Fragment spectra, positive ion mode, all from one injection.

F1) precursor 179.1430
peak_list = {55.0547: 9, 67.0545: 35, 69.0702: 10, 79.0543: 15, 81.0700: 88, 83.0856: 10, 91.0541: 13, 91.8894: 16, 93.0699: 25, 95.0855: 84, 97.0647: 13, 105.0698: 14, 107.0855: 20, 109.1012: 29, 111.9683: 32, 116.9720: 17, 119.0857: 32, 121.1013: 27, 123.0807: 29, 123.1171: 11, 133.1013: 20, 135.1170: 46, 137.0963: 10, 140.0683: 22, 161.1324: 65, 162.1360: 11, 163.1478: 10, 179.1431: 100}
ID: Ion formula C12H19O+; adduct and structure open. Elutes at 5.6 min.

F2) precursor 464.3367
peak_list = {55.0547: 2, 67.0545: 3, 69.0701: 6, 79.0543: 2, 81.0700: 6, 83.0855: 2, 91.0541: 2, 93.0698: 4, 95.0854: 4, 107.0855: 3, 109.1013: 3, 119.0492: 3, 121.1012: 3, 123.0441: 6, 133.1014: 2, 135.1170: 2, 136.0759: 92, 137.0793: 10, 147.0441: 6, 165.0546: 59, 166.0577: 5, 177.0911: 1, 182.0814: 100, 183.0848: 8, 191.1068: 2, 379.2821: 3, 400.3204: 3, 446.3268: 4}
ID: Fragment formulas: 182.0814 C9H12NO3+, 165.0546 C9H9O3+, 136.0759 C8H10NO+, 123.0441 C7H7O2+. Ion C27H46NO5+, likely [M+H]+ of C27H45NO5; structure open. Likely class: Carboxylic acids and derivatives. Elutes at 5.4 min.

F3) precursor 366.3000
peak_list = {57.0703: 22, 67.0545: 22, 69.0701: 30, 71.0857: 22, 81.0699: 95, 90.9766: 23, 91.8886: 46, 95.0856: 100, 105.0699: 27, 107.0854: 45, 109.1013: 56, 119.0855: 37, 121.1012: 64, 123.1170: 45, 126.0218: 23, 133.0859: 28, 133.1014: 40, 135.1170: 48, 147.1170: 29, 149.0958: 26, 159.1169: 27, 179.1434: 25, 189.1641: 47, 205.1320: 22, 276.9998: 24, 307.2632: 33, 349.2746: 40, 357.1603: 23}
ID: Peaks explained: 189.1641 C14H21+, 135.1170 C10H15+, 121.1012 C9H13+, 109.1013 C8H13+, 95.0856 C7H11+, 81.0699 C6H9+. Ion C22H40NO3+, likely [M+NH4]+ of C22H36O3; structure open. Elutes at 5.4 min.

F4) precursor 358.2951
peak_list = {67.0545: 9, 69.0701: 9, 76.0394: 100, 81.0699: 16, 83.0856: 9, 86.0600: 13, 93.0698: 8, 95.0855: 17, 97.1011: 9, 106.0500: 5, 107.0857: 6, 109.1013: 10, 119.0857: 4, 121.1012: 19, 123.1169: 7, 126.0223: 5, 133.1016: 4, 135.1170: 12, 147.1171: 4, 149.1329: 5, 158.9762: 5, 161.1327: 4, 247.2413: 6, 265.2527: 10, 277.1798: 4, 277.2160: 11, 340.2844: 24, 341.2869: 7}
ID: Ion formula C20H40NO4+; adduct and structure open. Likely class: Carboxylic acids and derivatives. Elutes at 5.3 min.

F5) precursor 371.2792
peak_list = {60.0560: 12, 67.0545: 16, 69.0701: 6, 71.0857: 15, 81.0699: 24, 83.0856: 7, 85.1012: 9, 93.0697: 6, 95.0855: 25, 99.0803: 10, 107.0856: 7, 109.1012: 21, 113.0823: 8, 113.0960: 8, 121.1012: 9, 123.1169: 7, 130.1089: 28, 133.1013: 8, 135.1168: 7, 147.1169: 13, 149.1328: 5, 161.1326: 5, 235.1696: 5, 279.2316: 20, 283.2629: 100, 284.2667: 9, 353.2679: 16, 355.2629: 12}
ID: Best ion formula, uncertain: C21H39O5+. Elutes at 5.4 min.

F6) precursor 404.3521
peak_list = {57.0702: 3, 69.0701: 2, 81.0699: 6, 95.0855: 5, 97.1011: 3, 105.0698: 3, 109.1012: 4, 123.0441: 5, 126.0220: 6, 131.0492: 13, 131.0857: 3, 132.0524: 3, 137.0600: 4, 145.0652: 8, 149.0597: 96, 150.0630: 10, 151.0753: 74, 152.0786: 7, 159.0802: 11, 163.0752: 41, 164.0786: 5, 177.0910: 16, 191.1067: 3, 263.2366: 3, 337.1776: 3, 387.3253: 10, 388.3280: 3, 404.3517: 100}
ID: Ion formula C26H46NO2+; adduct and structure open. Elutes at 5.5 min.

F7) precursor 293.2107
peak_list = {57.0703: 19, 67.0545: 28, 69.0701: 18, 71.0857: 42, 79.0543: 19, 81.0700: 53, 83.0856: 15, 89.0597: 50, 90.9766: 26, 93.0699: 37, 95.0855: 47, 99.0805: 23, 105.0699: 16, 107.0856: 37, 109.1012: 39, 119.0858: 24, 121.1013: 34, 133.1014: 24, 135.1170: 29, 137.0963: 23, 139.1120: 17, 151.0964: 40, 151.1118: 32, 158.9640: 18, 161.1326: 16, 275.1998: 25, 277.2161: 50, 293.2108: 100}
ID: Ion formula C18H29O3+; adduct and structure open. Elutes at 5.1 min.

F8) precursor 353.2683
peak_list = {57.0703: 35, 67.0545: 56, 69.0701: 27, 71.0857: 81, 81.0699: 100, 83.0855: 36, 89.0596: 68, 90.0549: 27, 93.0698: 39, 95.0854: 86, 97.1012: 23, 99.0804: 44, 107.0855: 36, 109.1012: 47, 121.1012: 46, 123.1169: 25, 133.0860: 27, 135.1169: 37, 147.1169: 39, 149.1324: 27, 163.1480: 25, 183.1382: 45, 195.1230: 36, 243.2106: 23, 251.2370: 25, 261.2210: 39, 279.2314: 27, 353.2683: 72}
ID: Ion formula C21H37O4+; adduct and structure open. Elutes at 5.5 min.

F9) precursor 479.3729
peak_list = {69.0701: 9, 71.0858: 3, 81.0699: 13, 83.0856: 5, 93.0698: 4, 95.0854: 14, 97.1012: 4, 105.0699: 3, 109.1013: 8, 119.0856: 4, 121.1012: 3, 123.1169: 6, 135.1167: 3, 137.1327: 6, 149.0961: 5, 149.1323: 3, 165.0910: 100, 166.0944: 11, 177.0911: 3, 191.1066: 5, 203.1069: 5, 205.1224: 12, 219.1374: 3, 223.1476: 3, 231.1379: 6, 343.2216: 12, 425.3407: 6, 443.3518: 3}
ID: Ion C29H51O5+, likely [M+H]+ of C29H50O5; structure open. Elutes at 5.6 min.
Candidates for C29H50O5 [M+H]+, with the chance of each: 0.30 Cc1c(C)c2c(c(C)c1O)CCC(C)(CCCC(C)CCCC(C)(O)CCC(O)C(C)(C)O)O2; 0.12 Cc1c(C)c2c(c(C)c1O)CCC(C)(CCCC(CO)CCCC(CO)CCCC(C)CO)O2; 0.06 CCC(O)C(O)CCC(C)(O)CCCC(C)CCCC1(C)CCc2c(C)c(O)c(C)c(C)c2O1; 0.52 other

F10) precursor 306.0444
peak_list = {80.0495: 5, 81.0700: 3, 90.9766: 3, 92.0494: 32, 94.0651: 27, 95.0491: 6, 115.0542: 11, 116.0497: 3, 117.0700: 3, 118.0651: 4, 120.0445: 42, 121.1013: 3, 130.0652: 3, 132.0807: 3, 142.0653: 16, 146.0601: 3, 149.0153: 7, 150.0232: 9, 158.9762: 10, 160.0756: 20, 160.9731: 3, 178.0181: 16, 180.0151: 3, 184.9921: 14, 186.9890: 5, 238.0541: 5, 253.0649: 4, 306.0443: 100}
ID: Ion C16H14Cl2NO+, likely [M+H]+ of C16H13Cl2NO; structure open. Elutes at 5.6 min.

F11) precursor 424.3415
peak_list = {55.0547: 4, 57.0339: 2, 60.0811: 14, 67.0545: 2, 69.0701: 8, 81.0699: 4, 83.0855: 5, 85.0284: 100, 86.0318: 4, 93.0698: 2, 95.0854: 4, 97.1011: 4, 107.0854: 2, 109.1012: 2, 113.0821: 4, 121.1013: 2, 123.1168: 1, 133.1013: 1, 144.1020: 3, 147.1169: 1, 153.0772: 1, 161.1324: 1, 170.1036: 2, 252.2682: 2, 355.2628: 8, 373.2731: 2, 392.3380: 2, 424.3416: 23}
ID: Assigned ions: 95.0854 C7H11+, 85.0284 C4H5O2+, 83.0855 C6H11+, 81.0699 C6H9+, 69.0701 C5H9+, 60.0811 C3H10N+. Ion formula C25H46NO4+; adduct and structure open. Likely class: Fatty Acyls. Elutes at 5.2 min.

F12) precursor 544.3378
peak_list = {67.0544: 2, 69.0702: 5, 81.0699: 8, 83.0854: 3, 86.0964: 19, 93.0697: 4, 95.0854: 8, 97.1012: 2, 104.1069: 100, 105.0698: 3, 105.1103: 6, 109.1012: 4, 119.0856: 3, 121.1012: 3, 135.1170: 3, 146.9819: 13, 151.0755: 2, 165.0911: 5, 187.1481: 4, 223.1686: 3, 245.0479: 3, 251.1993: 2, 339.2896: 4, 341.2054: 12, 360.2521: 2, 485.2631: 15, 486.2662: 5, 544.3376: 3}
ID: [M+Na]+ of LPC 18:1, C26H52NO7P. This ion alone may not settle the call. Elutes at 5.4 min.

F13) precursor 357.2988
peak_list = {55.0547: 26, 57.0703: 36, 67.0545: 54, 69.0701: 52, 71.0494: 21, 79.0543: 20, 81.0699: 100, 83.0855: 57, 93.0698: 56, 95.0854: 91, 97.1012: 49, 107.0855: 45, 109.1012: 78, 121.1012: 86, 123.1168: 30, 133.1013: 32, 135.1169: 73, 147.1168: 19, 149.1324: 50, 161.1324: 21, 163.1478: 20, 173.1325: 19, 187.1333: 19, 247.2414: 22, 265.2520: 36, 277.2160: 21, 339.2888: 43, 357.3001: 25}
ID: Ion formula C21H41O4+; adduct and structure open. Elutes at 5.5 min.

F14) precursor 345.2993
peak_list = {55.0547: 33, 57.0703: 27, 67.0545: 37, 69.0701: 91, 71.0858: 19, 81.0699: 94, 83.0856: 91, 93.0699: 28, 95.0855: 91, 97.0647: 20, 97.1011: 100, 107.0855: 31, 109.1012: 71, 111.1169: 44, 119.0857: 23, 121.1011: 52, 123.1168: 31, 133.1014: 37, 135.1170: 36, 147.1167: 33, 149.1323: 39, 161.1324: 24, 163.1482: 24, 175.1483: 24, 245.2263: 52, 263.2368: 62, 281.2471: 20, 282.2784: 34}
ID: Fragments: 109.1012 C8H13+, 97.1011 C7H13+, 95.0855 C7H11+, 83.0856 C6H11+, 81.0699 C6H9+, 69.0701 C5H9+. Ion C20H41O4+, likely [M+H]+ of C20H40O4; structure open. Likely class: Fatty Acyls. Elutes at 5.4 min.

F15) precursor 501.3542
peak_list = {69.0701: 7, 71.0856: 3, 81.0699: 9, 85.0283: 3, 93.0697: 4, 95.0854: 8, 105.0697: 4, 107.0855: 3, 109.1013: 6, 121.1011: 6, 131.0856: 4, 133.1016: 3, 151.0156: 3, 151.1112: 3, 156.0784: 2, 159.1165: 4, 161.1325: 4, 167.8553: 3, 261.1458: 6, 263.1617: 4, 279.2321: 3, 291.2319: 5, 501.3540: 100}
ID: Ion C29H50NaO5+, likely [M+Na]+ of C29H50O5; structure open. Likely class: Prenol lipids. This ion alone may not settle the call. Elutes at 5.6 min.

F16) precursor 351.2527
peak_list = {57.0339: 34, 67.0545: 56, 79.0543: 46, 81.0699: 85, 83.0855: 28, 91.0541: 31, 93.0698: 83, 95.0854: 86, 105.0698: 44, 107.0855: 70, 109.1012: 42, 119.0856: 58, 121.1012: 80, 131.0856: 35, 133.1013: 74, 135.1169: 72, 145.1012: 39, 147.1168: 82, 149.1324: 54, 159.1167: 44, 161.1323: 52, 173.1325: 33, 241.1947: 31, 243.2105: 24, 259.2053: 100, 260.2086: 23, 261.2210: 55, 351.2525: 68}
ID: Ion formula C21H35O4+; adduct and structure open. Elutes at 5.1 min.

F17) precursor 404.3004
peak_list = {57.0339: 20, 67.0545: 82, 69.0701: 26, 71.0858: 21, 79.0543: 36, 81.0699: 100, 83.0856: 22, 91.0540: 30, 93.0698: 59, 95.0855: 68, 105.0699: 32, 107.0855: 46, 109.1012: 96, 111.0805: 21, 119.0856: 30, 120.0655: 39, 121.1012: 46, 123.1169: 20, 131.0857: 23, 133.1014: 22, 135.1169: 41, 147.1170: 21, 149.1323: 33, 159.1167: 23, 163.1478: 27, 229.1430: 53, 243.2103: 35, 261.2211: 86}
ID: Assigned ions: 261.2211 C18H29O+, 109.1012 C8H13+, 81.0699 C6H9+, 67.0545 C5H7+. Ion formula C21H42NO6+; adduct and structure open. Elutes at 5.2 min.

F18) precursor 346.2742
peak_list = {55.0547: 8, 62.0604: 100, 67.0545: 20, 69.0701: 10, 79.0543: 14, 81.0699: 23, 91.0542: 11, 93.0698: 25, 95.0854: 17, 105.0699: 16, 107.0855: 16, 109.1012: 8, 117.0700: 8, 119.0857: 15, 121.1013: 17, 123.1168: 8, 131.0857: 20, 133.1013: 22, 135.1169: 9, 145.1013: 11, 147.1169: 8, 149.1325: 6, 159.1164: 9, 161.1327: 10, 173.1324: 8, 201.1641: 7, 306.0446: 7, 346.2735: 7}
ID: NAE 20:5, C22H35NO2, [M+H]+; N-acylethanolamine by its class-specific fragments. Elutes at 5.6 min.

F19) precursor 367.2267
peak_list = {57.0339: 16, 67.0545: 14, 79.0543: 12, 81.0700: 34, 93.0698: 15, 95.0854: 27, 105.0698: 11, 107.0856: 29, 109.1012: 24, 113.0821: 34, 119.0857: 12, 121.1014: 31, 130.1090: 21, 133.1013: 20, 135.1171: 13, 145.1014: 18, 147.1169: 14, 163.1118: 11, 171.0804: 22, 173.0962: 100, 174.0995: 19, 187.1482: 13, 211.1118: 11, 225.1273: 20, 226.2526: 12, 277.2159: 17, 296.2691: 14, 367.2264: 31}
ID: Ion formula C24H31O3+; adduct and structure open. Elutes at 5.1 min.

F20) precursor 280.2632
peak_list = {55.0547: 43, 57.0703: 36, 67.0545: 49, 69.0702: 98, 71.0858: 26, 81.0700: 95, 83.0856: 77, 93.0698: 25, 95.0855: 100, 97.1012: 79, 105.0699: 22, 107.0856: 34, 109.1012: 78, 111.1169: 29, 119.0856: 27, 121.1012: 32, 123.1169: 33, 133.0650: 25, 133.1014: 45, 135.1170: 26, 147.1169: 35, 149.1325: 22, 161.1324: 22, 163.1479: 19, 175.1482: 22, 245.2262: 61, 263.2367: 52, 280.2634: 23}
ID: Ion formula C18H34NO+; adduct and structure open. Elutes at 5.1 min.

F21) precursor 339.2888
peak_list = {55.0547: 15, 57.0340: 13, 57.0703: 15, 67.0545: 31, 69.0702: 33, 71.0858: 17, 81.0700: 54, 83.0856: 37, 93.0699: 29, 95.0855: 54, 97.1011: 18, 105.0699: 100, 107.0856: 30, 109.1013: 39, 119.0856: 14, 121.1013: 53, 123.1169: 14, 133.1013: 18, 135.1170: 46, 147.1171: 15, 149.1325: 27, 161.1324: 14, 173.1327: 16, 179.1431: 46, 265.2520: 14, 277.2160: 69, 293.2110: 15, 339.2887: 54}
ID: Assigned ions: 277.2160 C18H29O2+, 105.0699 C8H9+. Ion formula C21H39O3+; adduct and structure open. Possibly formed in the source. Elutes at 5.6 min.

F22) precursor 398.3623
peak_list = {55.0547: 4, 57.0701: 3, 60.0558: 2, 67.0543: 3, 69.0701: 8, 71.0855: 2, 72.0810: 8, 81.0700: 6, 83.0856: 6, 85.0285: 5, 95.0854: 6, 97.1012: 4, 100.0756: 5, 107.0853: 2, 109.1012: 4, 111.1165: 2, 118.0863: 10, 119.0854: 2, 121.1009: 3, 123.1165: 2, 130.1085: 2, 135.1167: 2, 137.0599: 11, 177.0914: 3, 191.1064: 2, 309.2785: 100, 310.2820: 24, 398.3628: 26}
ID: Ion formula C24H48NO3+; adduct and structure open. Likely class: Fatty Acyls. Elutes at 5.5 min.
Candidates for C24H48NO3 [M]+, with the chance of each: 0.46 CCCCCCCCC=CCCCCCCCC(=O)OCC[N+](C)(C)CCO; 0.54 other

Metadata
Organism: Homo sapiens
Instrument: Q Exactive
Material: stool
Clinical group: schizophrenia
Method: positive mode, Q Exactive
Dataset: Schizophrenia and aging study
